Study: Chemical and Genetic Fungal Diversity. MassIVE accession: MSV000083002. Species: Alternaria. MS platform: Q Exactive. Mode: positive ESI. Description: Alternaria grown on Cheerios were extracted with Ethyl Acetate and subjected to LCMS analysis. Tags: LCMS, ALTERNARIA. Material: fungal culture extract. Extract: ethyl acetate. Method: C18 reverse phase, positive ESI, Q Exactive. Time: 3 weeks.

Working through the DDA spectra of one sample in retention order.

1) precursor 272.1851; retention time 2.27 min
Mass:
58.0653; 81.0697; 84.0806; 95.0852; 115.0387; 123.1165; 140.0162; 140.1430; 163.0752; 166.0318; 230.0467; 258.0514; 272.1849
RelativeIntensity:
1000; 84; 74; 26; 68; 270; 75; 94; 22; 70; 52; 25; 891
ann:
C3H8N+; C6H9+ loss of C8H17NO4; C5H10N+ loss of C9H16O4; -; C5H7O3+ loss of C9H19NO; C9H15+ loss of C5H11NO4; -; C9H18N+ loss of C5H8O4; -; -; -; -; precursor
Identity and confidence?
Likely formula C14H25NO4 ([M+H]+, ion C14H26NO4+). Class: Fatty Acyls. (p = 0.96).
Ranked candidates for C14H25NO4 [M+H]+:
- COC(=O)CCC(=O)OC1CC(C)(C)NC(C)(C)C1 0.25
- CC1(C)CC(OC(=O)CCCC(=O)O)CC(C)(C)N1 0.23
- CC(CC(=O)OC1CC(C)(C)NC(C)(C)C1)C(=O)O 0.04
- something else 0.48

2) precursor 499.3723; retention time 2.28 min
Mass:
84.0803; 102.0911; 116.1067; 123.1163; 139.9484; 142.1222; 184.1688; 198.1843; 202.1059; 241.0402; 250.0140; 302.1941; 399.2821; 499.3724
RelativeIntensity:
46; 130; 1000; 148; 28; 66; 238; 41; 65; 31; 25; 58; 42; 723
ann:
C5H10N+; C5H12NO+; C6H14NO+; C9H15+; -; C8H16NO+; C11H22NO+; C12H24NO+; C9H16NO4+; -; -; -; -; precursor
Best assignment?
Likely formula C27H50N2O6 ([M+H]+, ion C27H51N2O6+). (p = 0.95)

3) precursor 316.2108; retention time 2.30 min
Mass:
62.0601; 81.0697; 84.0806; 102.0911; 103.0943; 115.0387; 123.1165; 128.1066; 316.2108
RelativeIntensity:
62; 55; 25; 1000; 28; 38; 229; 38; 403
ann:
C2H8NO+; C6H9+; -; C5H12NO+; -; -; C9H15+ loss of C7H15NO5; -; precursor
Which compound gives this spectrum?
Likely formula C16H29NO5 ([M+H]+, ion C16H30NO5+). Class: Fatty Acyls. (p = 0.91).
Ranked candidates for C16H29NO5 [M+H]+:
- COC(=O)CCC(=O)OCCN1C(C)(C)CC(O)CC1(C)C 0.11
- CC1(C)CC(OC(=O)CCCC(=O)O)CC(C)(C)N1CCO (in silico) 0.03
- COC(=O)CCC(=O)OC1CC(C)(C)N(CCO)C(C)(C)C1 (in silico) 0.03
- something else 0.83

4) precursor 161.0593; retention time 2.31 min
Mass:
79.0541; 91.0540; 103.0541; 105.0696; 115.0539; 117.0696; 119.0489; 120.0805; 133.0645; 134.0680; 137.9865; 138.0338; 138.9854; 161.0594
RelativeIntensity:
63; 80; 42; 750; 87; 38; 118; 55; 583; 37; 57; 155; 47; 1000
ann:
C6H7+ loss of C4H2O2; C7H7+ loss of C3H2O2; C8H7+ loss of C2H2O2; C8H9+ loss of C2O2; C9H7+ loss of CH2O2; C9H9+ loss of CO2; C8H7O+ loss of C2H2O; -; C9H9O+ loss of CO; -; -; -; -; precursor
Annotation?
The ion is C10H9O2+. (p = 1.00)

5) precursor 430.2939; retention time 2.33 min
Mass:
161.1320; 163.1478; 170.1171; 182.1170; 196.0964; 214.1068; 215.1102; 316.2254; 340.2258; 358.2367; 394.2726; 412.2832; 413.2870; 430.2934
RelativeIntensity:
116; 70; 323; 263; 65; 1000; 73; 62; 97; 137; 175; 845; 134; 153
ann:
C12H17+; C12H19+; C9H16NO2+; C10H16NO2+; C10H14NO3+; C10H16NO4+; -; C20H30NO2+ loss of C6H10O2; C22H30NO2+ loss of C4H10O2; C22H32NO3+ loss of C4H8O; C26H36NO2+ loss of 2 H2O; C26H38NO3+ loss of H2O; -; precursor
What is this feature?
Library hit: C1(C)(C2C=CC3CC(C)CC(C)C3C2C(=O)c2c(O)c(C(C)CC)n(C)c2O)OC1C; C26H39NO4; [M+H]+.

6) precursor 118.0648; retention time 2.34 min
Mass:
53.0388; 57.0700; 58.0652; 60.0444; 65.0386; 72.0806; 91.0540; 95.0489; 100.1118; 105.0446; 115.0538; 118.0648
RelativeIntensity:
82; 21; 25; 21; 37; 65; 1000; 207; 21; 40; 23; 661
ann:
C4H5+ loss of C4H3N; -; -; -; -; -; C7H7+ loss of HCN; -; -; -; -; precursor
Best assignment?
The ion is C8H8N+. (p = 1.00)

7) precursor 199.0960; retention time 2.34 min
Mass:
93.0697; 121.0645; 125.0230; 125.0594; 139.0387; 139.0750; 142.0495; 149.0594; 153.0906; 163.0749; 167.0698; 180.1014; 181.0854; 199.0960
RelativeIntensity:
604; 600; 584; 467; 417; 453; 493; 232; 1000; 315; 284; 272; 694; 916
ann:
C7H9+ loss of C3H6O4; C8H9O+ loss of C2H6O3; C6H5O3+ loss of C4H10O; C7H9O2+ loss of C3H6O2; C7H7O3+ loss of C3H8O; C8H11O2+ loss of C2H4O2; -; C9H9O2+ loss of CH6O2; C9H13O2+ loss of CH2O2; C10H11O2+ loss of 2 H2O; C9H11O3+ loss of CH4O; -; C10H13O3+ loss of H2O; precursor
Which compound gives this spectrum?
Likely formula C10H14O4 ([M+H]+, ion C10H15O4+). (p = 0.95)

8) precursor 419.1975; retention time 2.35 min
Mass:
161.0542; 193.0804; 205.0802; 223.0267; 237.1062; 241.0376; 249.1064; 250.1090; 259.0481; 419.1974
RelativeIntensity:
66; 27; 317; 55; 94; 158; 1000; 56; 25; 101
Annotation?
No confident match or formula.

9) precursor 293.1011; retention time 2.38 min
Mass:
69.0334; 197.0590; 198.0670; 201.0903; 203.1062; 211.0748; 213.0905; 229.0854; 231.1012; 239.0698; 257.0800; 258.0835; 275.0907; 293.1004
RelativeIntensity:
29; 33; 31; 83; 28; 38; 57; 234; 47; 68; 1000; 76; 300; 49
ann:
C4H5O+; C13H9O2+ loss of C2H8O4; -; C13H13O2+ loss of C2H4O4; C13H15O2+ loss of C2H2O4; C14H11O2+ loss of CH6O4; C14H13O2+ loss of CH4O4; C14H13O3+ loss of CH2O2 + H2O; C14H15O3+ loss of CH2O3; C15H11O3+ loss of 3 H2O; C15H13O4+ loss of 2 H2O; -; C15H15O5+ loss of H2O; precursor
Best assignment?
Putatively Altenuene (C15H16O6, [M+H]+): COc1cc(O)c2c(c1)C1=CC(O)C(O)CC1(C)OC2=O. (Benzopyrans)

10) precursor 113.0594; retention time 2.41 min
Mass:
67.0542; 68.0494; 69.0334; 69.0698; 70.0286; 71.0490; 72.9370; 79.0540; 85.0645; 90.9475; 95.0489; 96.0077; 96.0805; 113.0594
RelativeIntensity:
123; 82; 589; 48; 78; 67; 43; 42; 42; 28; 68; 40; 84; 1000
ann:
C5H7+ loss of CH2O2; -; C4H5O+ loss of C2H4O; C5H9+ loss of CO2; -; C4H7O+ loss of C2H2O; -; -; C5H9O+ loss of CO; -; C6H7O+ loss of H2O; -; -; precursor
What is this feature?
The ion is C6H9O2+. (p = 1.00).
Ranked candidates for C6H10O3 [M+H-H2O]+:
- (Hydroxyethyl)methacrylate, C=C(C)C(=O)OCCO 0.14
- something else 0.86

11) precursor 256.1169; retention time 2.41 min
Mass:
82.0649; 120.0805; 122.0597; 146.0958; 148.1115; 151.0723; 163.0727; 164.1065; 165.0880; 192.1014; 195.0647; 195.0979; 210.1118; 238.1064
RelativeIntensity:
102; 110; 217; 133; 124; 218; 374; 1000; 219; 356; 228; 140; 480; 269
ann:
C5H8N+ loss of C7H10O5; C8H10N+ loss of C4H8O5; C7H8NO+ loss of C5H10O4; C10H12N+ loss of C2H6O5; C10H14N+ loss of C2H4O5; -; -; C10H14NO+ loss of C2H4O4; -; C11H14NO2+ loss of CH2O2 + H2O; C10H11O4+ loss of C2H7NO; -; C11H16NO3+ loss of CH2O2; C12H16NO4+ loss of H2O
Annotation?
Likely formula C12H17NO5 ([M+H]+, ion C12H18NO5+). (p = 0.92)

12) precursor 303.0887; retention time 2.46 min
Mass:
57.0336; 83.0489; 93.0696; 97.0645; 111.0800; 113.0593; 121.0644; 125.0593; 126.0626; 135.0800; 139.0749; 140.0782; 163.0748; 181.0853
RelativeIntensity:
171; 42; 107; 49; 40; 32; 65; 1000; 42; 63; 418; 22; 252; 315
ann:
C3H5O+; C5H7O+; C7H9+; C6H9O+; C7H11O+ loss of C6H8O5S; -; C8H9O+ loss of C5H10O5S; C7H9O2+ loss of C6H10O4S; -; C9H11O+ loss of C4H8O5S; C8H11O2+ loss of C5H8O4S; -; C10H11O2+ loss of C3H8O4S; C10H13O3+ loss of C3H6O3S
Annotation?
Best formula C13H18O6S as [M+H]+; not identified further.

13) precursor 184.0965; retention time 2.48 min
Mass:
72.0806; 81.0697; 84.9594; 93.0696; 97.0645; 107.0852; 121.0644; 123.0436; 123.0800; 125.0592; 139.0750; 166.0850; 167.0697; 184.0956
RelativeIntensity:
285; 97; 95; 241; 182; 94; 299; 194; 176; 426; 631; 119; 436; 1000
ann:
C4H10N+ loss of C5H4O3; C6H9+ loss of C3H5NO3; -; C7H9+ loss of C2H5NO3; C6H9O+ loss of C3H5NO2; C8H11+ loss of CH3NO3; C8H9O+ loss of CH5NO2; C7H7O2+ loss of C2H7NO; C8H11O+ loss of CH3NO2; C7H9O2+ loss of C2H5NO; C8H11O2+ loss of CH3NO; C9H12NO2+ loss of H2O; C9H11O3+ loss of NH3; precursor
What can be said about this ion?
The ion is C9H14NO3+. (p = 1.00)

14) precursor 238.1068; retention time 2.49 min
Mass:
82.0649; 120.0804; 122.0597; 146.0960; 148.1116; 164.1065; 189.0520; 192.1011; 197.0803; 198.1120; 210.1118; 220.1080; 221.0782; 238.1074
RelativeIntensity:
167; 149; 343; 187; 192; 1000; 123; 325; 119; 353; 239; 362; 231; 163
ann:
C5H8N+ loss of C7H8O4; C8H10N+ loss of C4H6O4; C7H8NO+ loss of C5H8O3; C10H12N+ loss of C2H4O4; C10H14N+ loss of C2H2O4; C10H14NO+ loss of C2H2O3; -; C11H14NO2+ loss of CH2O2; C10H13O4+ loss of C2H3N; -; C11H16NO3+ loss of CO; -; -; precursor
What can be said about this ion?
The ion is C12H16NO4+. (p = 0.98).
Ranked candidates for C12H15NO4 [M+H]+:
- CC1OC(=O)C(n2c(C=O)ccc2CO)C1C 0.12
- something else 0.88

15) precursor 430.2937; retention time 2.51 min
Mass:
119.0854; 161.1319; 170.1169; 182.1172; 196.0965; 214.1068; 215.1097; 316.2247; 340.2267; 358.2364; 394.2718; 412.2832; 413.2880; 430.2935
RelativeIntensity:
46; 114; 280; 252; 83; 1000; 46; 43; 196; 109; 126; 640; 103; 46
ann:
C9H11+; C12H17+; C9H16NO2+; C10H16NO2+; C10H14NO3+; C10H16NO4+; -; -; C22H30NO2+ loss of C4H10O2; C22H32NO3+ loss of C4H8O; C26H36NO2+ loss of 2 H2O; C26H38NO3+ loss of H2O; -; precursor
Which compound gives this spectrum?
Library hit: CCC(C)c1c(O)c(C(=O)C2C3C(C)CC(C)CC3C=CC2C2(C)OC2C)c(O)n1C; C26H39NO4; [M+H]+.

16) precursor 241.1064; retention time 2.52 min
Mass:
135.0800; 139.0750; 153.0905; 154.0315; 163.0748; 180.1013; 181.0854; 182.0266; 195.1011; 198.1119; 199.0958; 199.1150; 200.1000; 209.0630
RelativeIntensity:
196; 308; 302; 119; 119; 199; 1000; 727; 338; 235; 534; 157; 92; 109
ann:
C9H11O+ loss of C3H6O4; C8H11O2+ loss of C4H6O3; C9H13O2+ loss of C3H4O3; -; C10H11O2+ loss of C2H6O3; -; C10H13O3+ loss of C2H4O2; -; C11H15O3+ loss of CH2O2; -; C10H15O4+ loss of C2H2O; -; -; -
Annotation?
The ion is C12H17O5+. (p = 0.95)

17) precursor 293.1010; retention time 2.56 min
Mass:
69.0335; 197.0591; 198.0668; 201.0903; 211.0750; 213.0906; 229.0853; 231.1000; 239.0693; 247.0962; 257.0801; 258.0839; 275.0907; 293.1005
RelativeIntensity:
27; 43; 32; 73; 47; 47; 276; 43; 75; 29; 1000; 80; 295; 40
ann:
C4H5O+; C13H9O2+ loss of C2H8O4; -; C13H13O2+ loss of C2H4O4; C14H11O2+ loss of CH6O4; C14H13O2+ loss of CH4O4; C14H13O3+ loss of CH2O2 + H2O; C14H15O3+ loss of CH2O3; C15H11O3+ loss of 3 H2O; -; C15H13O4+ loss of 2 H2O; -; C15H15O5+ loss of H2O; precursor
What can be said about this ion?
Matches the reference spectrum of Altenuene. Formula C15H16O6, ion [M+H]+, structure COc1cc(O)c2c(c1)C1=CC(O)C(O)CC1(C)OC2=O. Compound class: Organoheterocyclic compounds / Benzopyrans.

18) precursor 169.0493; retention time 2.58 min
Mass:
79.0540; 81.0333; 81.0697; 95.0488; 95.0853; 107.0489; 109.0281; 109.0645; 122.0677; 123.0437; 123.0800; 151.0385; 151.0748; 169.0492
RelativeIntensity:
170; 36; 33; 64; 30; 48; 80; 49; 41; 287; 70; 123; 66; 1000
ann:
C6H7+ loss of C2H2O4; C5H5O+ loss of C3H4O3; C6H9+ loss of C2O4; C6H7O+ loss of C2H2O3; -; C7H7O+ loss of CH2O3; C6H5O2+ loss of C2H4O2; -; -; C7H7O2+ loss of CH2O2; -; C8H7O3+ loss of H2O; -; precursor
Annotation?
The ion is C8H9O4+. (p = 1.00)

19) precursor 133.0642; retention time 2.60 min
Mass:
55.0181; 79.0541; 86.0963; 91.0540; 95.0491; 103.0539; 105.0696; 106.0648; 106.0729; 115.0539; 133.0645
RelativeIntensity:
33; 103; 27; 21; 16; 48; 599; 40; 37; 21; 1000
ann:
C3H3O+ loss of C6H6; C6H7+ loss of C3H2O; -; -; -; C8H7+ loss of CH2O; C8H9+ loss of CO; -; -; -; precursor
Which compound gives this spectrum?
The ion is C9H9O+. (p = 1.00)

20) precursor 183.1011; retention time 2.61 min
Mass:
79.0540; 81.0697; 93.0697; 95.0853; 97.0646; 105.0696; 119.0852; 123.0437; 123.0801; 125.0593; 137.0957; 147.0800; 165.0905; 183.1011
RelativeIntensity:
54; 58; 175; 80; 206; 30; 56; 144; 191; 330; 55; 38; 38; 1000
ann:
C6H7+ loss of C4H8O3; C6H9+ loss of C4H6O3; C7H9+ loss of C3H6O3; C7H11+ loss of C3H4O3; C6H9O+ loss of C4H6O2; C8H9+ loss of C2H6O3; C9H11+ loss of CH2O2 + H2O; C7H7O2+ loss of C3H8O; C8H11O+ loss of C2H4O2; C7H9O2+ loss of C3H6O; C9H13O+ loss of CH2O2; C10H11O+ loss of 2 H2O; C10H13O2+ loss of H2O; precursor
What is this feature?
The ion is C10H15O3+. (p = 1.00)

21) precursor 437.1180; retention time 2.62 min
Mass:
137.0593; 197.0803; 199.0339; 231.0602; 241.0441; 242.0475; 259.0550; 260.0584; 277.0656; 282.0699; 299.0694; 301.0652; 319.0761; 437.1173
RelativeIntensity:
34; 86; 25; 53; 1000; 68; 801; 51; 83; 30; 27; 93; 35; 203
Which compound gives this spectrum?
Unassigned.

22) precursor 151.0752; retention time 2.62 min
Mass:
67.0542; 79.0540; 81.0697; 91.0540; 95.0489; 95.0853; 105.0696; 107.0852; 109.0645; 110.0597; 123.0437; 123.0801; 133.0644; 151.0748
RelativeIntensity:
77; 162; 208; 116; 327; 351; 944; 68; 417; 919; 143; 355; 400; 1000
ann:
C5H7+ loss of C4H4O2; C6H7+ loss of C3H4O2; C6H9+ loss of C3H2O2; C7H7+ loss of C2H4O2; C6H7O+ loss of C3H4O; C7H11+ loss of C2O2; C8H9+ loss of CH2O2; C8H11+ loss of CO2; C7H9O+ loss of C2H2O; -; C7H7O2+ loss of C2H4; C8H11O+ loss of CO; C9H9O+ loss of H2O; precursor
What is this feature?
The ion is C9H11O2+. (p = 1.00)

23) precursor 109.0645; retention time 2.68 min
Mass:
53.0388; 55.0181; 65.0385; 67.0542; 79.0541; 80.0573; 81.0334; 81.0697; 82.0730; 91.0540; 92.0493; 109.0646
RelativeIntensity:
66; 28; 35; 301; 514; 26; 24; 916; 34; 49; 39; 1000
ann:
C4H5+ loss of C3H4O; -; -; C5H7+ loss of C2H2O; C6H7+ loss of CH2O; -; -; C6H9+ loss of CO; -; C7H7+ loss of H2O; -; precursor
What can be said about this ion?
The ion is C7H9O+. (p = 1.00)

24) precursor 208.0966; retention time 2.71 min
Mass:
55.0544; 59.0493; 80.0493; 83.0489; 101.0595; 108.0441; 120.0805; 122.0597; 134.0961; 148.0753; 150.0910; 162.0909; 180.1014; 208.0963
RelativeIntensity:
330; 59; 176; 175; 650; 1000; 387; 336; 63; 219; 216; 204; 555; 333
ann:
C4H7+ loss of C7H7NO3; C3H7O+ loss of C8H7NO2; C5H6N+ loss of C6H8O3; C5H7O+ loss of C6H7NO2; C5H9O2+ loss of C6H5NO; C6H6NO+ loss of C5H8O2; C8H10N+ loss of C3H4O3; C7H8NO+ loss of C4H6O2; C9H12N+ loss of C2H2O3; C9H10NO+ loss of C2H4O2; C9H12NO+ loss of C2H2O2; C10H12NO+ loss of CH2O2; C10H14NO2+ loss of CO; precursor
Identity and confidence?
The ion is C11H14NO3+. (p = 0.99)

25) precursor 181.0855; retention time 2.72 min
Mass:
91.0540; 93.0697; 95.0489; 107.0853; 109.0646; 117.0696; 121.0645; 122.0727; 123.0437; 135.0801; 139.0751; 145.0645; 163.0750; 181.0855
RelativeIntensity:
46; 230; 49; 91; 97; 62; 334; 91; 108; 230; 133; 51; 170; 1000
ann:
C7H7+ loss of C3H6O3; C7H9+ loss of C3H4O3; C6H7O+ loss of C4H6O2; C8H11+ loss of C2H2O3; C7H9O+ loss of C3H4O2; C9H9+ loss of CH2O2 + H2O; C8H9O+ loss of C2H4O2; C8H10O+•; C7H7O2+ loss of C3H6O; C9H11O+ loss of CH2O2; C8H11O2+ loss of C2H2O; C10H9O+ loss of 2 H2O; C10H11O2+ loss of H2O; precursor
Identity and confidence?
The ion is C10H13O3+. (p = 1.00)

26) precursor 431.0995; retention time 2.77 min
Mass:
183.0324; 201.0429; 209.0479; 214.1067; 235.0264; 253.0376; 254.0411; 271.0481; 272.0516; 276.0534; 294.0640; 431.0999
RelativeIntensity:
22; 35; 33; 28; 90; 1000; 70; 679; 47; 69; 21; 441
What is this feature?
No confident match or formula.

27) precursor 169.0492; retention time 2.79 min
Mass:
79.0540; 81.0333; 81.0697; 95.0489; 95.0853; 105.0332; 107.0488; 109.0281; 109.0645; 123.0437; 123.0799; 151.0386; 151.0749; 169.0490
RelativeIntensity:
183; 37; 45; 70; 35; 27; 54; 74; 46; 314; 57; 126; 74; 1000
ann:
C6H7+ loss of C2H2O4; C5H5O+ loss of C3H4O3; C6H9+ loss of C2O4; C6H7O+ loss of C2H2O3; -; C7H5O+ loss of CH2O2 + H2O; C7H7O+ loss of CH2O3; C6H5O2+ loss of C2H4O2; -; C7H7O2+ loss of CH2O2; -; C8H7O3+ loss of H2O; -; precursor
What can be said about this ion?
The ion is C8H9O4+. (p = 1.00)

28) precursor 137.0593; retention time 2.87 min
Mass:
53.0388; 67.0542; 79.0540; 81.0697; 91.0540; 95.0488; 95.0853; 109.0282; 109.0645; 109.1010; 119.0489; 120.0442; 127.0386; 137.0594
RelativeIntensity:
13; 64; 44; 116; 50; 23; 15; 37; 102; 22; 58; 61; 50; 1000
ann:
C4H5+ loss of C4H4O2; C5H7+ loss of C3H2O2; C6H7+ loss of C2H2O2; C6H9+ loss of C2O2; C7H7+ loss of CH2O2; C6H7O+ loss of C2H2O; -; C6H5O2+ loss of C2H4; C7H9O+ loss of CO; -; C8H7O+ loss of H2O; -; -; precursor
Which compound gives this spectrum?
The ion is C8H9O2+. (p = 1.00)

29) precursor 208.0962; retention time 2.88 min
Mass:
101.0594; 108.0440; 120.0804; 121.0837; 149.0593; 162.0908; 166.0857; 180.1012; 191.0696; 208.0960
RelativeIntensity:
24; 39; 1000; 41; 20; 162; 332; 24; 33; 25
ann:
-; -; C8H10N+ phenylalanine immonium; -; C9H9O2+ loss of C2H5NO; C10H12NO+ loss of CH2O2; C9H12NO2+ loss of C2H2O; -; -; precursor
Best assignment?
[M+H]+, C11H13NO3, CC(=O)NC(Cc1ccccc1)C(=O)O, N-acetylphenylalanine [level 2]. (Organic acids and derivatives > Carboxylic acids and derivatives)

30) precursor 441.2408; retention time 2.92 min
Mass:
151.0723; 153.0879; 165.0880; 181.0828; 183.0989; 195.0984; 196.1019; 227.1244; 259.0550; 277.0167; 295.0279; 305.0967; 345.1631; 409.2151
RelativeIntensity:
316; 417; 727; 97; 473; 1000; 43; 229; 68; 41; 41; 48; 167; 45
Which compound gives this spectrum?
Not annotated.
